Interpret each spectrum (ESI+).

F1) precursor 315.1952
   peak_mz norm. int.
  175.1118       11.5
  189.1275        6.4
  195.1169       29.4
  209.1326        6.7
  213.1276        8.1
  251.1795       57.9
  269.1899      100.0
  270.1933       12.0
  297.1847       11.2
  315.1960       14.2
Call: Composition C20H27O3+; not identified further. Likely class: Prenol lipids. Confidence 1.00. Retention time: 262 s.
Peaks: 175.1118 C12H15O+ | 189.1275 C13H17O+ | 195.1169 C15H15+ | 209.1326 C16H17+ | 213.1276 C15H17O+ | 251.1795 C19H23+ (CH2O2 + H2O lost) | 269.1899 C19H25O+ (CH2O2 lost) | 297.1847 C20H25O2+ (H2O lost) | 315.1960 C20H27O3+ (precursor)

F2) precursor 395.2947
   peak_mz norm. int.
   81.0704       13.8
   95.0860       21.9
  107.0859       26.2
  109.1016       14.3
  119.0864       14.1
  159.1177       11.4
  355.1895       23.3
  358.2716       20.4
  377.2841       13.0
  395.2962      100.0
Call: Composition C27H39O2+; not identified further. Confidence 0.93. Retention time: 281 s.
Ranked candidates: Calcipotriol, C=C1C(=CC=C2CCCC3(C)C2CCC3C(C)C=CC(O)C2CC2)CC(O)CC1O as [M+H-H2O]+ (0.15) | CC1=C(CCC(C)CO)OC2CC3C4CCC5CC(O)CCC5(C)C4CC(=O)C3(C)C12 as [M+H-2H2O]+ (0.05) | not listed (0.80)
Peaks: 81.0704 C6H9+ | 95.0860 C7H11+ | 107.0859 C8H11+ | 109.1016 C8H13+ | 119.0864 C9H11+ | 159.1177 C12H15+ | 377.2841 C27H37O+ (H2O lost) | 395.2962 C27H39O2+ (precursor)

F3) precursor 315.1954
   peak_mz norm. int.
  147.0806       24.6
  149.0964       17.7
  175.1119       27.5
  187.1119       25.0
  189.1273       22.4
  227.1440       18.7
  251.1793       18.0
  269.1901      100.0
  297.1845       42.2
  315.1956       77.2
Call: Composition C20H27O3+; not identified further. Confidence 1.00. Retention time: 295 s.
Peaks: 147.0806 C10H11O+ | 149.0964 C10H13O+ | 175.1119 C12H15O+ | 187.1119 C13H15O+ | 189.1273 C13H17O+ | 227.1440 C16H19O+ (C4H8O2 lost) | 251.1793 C19H23+ (CH2O2 + H2O lost) | 269.1901 C19H25O+ (CH2O2 lost) | 297.1845 C20H25O2+ (H2O lost) | 315.1956 C20H27O3+ (precursor)

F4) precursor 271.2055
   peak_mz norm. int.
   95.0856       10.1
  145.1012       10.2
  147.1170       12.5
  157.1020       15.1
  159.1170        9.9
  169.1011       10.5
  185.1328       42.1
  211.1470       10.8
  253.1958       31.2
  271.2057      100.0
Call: Composition C19H27O+; not identified further. Confidence 1.00. Retention time: 299 s.
Peaks: 95.0856 C7H11+ | 145.1012 C11H13+ | 147.1170 C11H15+ | 157.1020 C12H13+ | 159.1170 C12H15+ | 169.1011 C13H13+ | 185.1328 C14H17+ (C5H10O lost) | 253.1958 C19H25+ (H2O lost) | 271.2057 C19H27O+ (precursor)

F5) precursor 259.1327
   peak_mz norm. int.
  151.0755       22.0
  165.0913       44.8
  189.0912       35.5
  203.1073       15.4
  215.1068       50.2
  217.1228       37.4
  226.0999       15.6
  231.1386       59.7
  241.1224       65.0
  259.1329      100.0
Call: Composition C16H19O3+; not identified further. Confidence 1.00. Retention time: 303 s.
Peaks: 151.0755 C9H11O2+ | 165.0913 C10H13O2+ (C6H6O lost) | 189.0912 C12H13O2+ (C4H6O lost) | 203.1073 C13H15O2+ (C3H4O lost) | 215.1068 C14H15O2+ (C2H4O lost) | 217.1228 C14H17O2+ (C2H2O lost) | 226.0999 C15H14O2+• | 231.1386 C15H19O2+ (CO lost) | 241.1224 C16H17O2+ (H2O lost) | 259.1329 C16H19O3+ (precursor)

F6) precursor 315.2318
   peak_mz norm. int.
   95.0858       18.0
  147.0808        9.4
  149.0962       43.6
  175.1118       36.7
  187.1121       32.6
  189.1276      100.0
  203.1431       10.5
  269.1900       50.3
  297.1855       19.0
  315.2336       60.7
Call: Composition C21H31O2+; not identified further. Confidence 0.98. Retention time: 321 s.
Peaks: 95.0858 C7H11+ | 147.0808 C10H11O+ | 149.0962 C10H13O+ | 175.1118 C12H15O+ | 187.1121 C13H15O+ | 189.1276 C13H17O+ | 203.1431 C14H19O+ | 269.1900 C19H25O+ (C2H6O lost) | 315.2336 C21H31O2+ (precursor)

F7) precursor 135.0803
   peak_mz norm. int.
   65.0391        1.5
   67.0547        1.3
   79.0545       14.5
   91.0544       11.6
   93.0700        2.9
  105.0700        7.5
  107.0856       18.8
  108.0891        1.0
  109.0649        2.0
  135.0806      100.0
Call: Composition C9H11O+; not identified further. Confidence 1.00. Retention time: 332 s.
Peaks: 65.0391 C5H5+ (C4H6O lost) | 67.0547 C5H7+ (C4H4O lost) | 79.0545 C6H7+ (C3H4O lost) | 91.0544 C7H7+ (C2H4O lost) | 93.0700 C7H9+ (C2H2O lost) | 105.0700 C8H9+ (CH2O lost) | 107.0856 C8H11+ (CO lost) | 109.0649 C7H9O+ (C2H2 lost) | 135.0806 C9H11O+ (precursor)

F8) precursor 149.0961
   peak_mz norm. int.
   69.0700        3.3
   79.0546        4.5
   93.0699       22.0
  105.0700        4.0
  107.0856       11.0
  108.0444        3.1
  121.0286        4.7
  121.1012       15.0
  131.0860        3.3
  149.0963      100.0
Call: Composition C10H13O+; not identified further. Confidence 1.00. Retention time: 337 s.
Peaks: 69.0700 C5H9+ (C5H4O lost) | 79.0546 C6H7+ (C4H6O lost) | 93.0699 C7H9+ (C3H4O lost) | 105.0700 C8H9+ (C2H4O lost) | 107.0856 C8H11+ (C2H2O lost) | 121.1012 C9H13+ (CO lost) | 131.0860 C10H11+ (H2O lost) | 149.0963 C10H13O+ (precursor)

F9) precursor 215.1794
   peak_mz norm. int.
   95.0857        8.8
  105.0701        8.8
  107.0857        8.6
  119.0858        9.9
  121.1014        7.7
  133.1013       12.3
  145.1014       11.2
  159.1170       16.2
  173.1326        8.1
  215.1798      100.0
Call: Composition C16H23+; not identified further. Confidence 1.00. Retention time: 343 s.
Peaks: 95.0857 C7H11+ | 105.0701 C8H9+ | 107.0857 C8H11+ | 119.0858 C9H11+ (C7H12 lost) | 121.1014 C9H13+ (C7H10 lost) | 133.1013 C10H13+ (C6H10 lost) | 145.1014 C11H13+ (C5H10 lost) | 159.1170 C12H15+ (C4H8 lost) | 173.1326 C13H17+ (C3H6 lost) | 215.1798 C16H23+ (precursor)

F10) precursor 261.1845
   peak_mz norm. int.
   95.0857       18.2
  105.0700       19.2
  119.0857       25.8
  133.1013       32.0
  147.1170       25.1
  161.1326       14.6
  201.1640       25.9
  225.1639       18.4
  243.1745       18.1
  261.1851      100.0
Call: Composition C17H25O2+; not identified further. Confidence 1.00. Retention time: 345 s.
Peaks: 95.0857 C7H11+ | 105.0700 C8H9+ | 119.0857 C9H11+ | 133.1013 C10H13+ | 147.1170 C11H15+ | 161.1326 C12H17+ | 201.1640 C15H21+ (C2H4O2 lost) | 225.1639 C17H21+ (2 H2O lost) | 243.1745 C17H23O+ (H2O lost) | 261.1851 C17H25O2+ (precursor)

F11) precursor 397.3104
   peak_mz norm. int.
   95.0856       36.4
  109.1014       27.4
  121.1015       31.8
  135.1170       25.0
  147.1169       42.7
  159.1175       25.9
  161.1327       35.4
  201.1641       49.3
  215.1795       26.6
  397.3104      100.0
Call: Composition C27H41O2+; not identified further. Confidence 0.99. Retention time: 371 s.
Peaks: 95.0856 C7H11+ | 109.1014 C8H13+ | 121.1015 C9H13+ | 135.1170 C10H15+ | 147.1169 C11H15+ | 159.1175 C12H15+ | 161.1327 C12H17+ | 201.1641 C15H21+ | 215.1795 C16H23+ | 397.3104 C27H41O2+ (precursor)

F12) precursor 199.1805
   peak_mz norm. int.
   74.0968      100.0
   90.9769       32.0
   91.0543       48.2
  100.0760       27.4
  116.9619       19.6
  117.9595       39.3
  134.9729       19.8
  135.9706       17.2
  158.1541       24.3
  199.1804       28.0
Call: C11H23N2O+; most likely C11H22N2O as [M+H]+. No structure assigned. Likely class: Organic carbonic acids and derivatives. Confidence 0.92. Retention time: 373 s.
Ranked candidates for C11H22N2O [M+H]+: 3-cyclohexyl-1,1-diethylurea, CCN(CC)C(=O)NC1CCCCC1 (0.38) | not listed (0.62)
Peaks: 74.0968 C4H12N+ | 91.0543 C7H7+ | 100.0760 C5H10NO+ (C6H13N lost) | 158.1541 C9H20NO+ (C2H3N lost) | 199.1804 C11H23N2O+ (precursor)

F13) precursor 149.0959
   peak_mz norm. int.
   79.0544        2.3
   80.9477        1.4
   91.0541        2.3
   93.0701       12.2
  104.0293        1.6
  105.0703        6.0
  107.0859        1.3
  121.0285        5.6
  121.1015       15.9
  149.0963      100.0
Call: Composition C10H13O+; not identified further. Confidence 1.00. Retention time: 416 s.
Peaks: 79.0544 C6H7+ (C4H6O lost) | 91.0541 C7H7+ (C3H6O lost) | 93.0701 C7H9+ (C3H4O lost) | 105.0703 C8H9+ (C2H4O lost) | 107.0859 C8H11+ (C2H2O lost) | 121.1015 C9H13+ (CO lost) | 149.0963 C10H13O+ (precursor)

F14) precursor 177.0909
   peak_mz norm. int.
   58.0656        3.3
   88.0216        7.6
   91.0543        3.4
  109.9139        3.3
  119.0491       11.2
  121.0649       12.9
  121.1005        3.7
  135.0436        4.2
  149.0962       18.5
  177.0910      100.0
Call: Composition C11H13O2+; not identified further. Confidence 1.00. Retention time: 426 s.
Peaks: 91.0543 C7H7+ (C4H6O2 lost) | 119.0491 C8H7O+ (C3H6O lost) | 121.0649 C8H9O+ (C3H4O lost) | 121.1005 C9H13+ (C2O2 lost) | 135.0436 C8H7O2+ (C3H6 lost) | 149.0962 C10H13O+ (CO lost) | 177.0910 C11H13O2+ (precursor)

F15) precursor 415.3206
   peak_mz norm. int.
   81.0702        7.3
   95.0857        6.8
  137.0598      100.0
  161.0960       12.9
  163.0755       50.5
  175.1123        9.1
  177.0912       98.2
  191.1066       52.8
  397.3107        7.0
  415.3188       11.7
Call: Composition C27H43O3+; not identified further. Likely class: Prenol lipids. Confidence 0.99. Retention time: 478 s.
Peaks: 81.0702 C6H9+ | 95.0857 C7H11+ | 137.0598 C8H9O2+ | 161.0960 C11H13O+ | 163.0755 C10H11O2+ | 175.1123 C12H15O+ | 177.0912 C11H13O2+ | 191.1066 C12H15O2+ | 397.3107 C27H41O2+ (H2O lost) | 415.3188 C27H43O3+ (precursor)

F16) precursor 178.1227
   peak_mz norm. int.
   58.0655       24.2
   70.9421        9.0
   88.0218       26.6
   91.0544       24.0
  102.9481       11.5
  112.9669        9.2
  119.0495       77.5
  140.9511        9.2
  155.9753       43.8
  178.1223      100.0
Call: Composition C11H16NO+; not identified further. Confidence 1.00. Retention time: 494 s.
Ranked candidates for C11H16NO [M]+: trimethyl(phenacyl)azanium, C[N+](C)(C)CC(=O)c1ccccc1 (0.23) | (3-formylphenyl)methyl-trimethylazanium, C[N+](C)(C)Cc1cccc(C=O)c1 (0.18) | (2-formylphenyl)methyl-trimethylazanium, C[N+](C)(C)Cc1ccccc1C=O (0.17) | (4-formylphenyl)methyl-trimethylazanium, C[N+](C)(C)Cc1ccc(C=O)cc1 (0.04) | not listed (0.38)
Peaks: 58.0655 C3H8N+ | 91.0544 C7H7+ (C4H9NO lost) | 119.0495 C8H7O+ (C3H9N lost) | 178.1223 C11H16NO+ (precursor)

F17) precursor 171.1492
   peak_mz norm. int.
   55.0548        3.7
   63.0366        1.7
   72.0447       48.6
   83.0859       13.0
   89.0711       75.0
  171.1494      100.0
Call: C9H19N2O+; most likely C9H18N2O as [M+H]+. No structure assigned. Confidence 0.91. Retention time: 663 s.
Ranked candidates for C9H18N2O [M+H]+: 3-Cyclohexyl-1,1-dimethylurea, CN(C)C(=O)NC1CCCCC1 (0.28) | not listed (0.72)
Peaks: 55.0548 C4H7+ | 72.0447 C3H6NO+ (C6H13N lost) | 83.0859 C6H11+ (C3H8N2O lost) | 89.0711 C3H9N2O+ (C6H10 lost) | 171.1494 C9H19N2O+ (precursor)

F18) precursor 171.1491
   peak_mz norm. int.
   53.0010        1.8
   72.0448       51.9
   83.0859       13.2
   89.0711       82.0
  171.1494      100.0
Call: C9H19N2O+; most likely C9H18N2O as [M+H]+. No structure assigned. Confidence 0.90. Retention time: 694 s.
Ranked candidates for C9H18N2O [M+H]+: 3-Cyclohexyl-1,1-dimethylurea, CN(C)C(=O)NC1CCCCC1 (0.28) | not listed (0.72)
Peaks: 72.0448 C3H6NO+ (C6H13N lost) | 83.0859 C6H11+ (C3H8N2O lost) | 89.0711 C3H9N2O+ (C6H10 lost) | 171.1494 C9H19N2O+ (precursor)

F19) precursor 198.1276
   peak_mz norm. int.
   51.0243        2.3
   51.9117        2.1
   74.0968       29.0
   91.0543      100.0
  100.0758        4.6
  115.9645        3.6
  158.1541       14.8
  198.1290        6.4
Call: Composition C14H16N+; not identified further. Likely class: Benzene and substituted derivatives. Confidence 1.00. Retention time: 694 s.
Peaks: 91.0543 C7H7+ | 198.1290 C14H16N+ (precursor)

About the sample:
Source: Rattus norvegicus
MS platform: Q Exactive
Preparation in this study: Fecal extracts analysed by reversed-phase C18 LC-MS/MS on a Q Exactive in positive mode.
Sample: material: feces; setting: chronic disruption of rhythms; treatment: prebiotic diet
Dataset: ONR Primary - Rat - fecal
MassIVE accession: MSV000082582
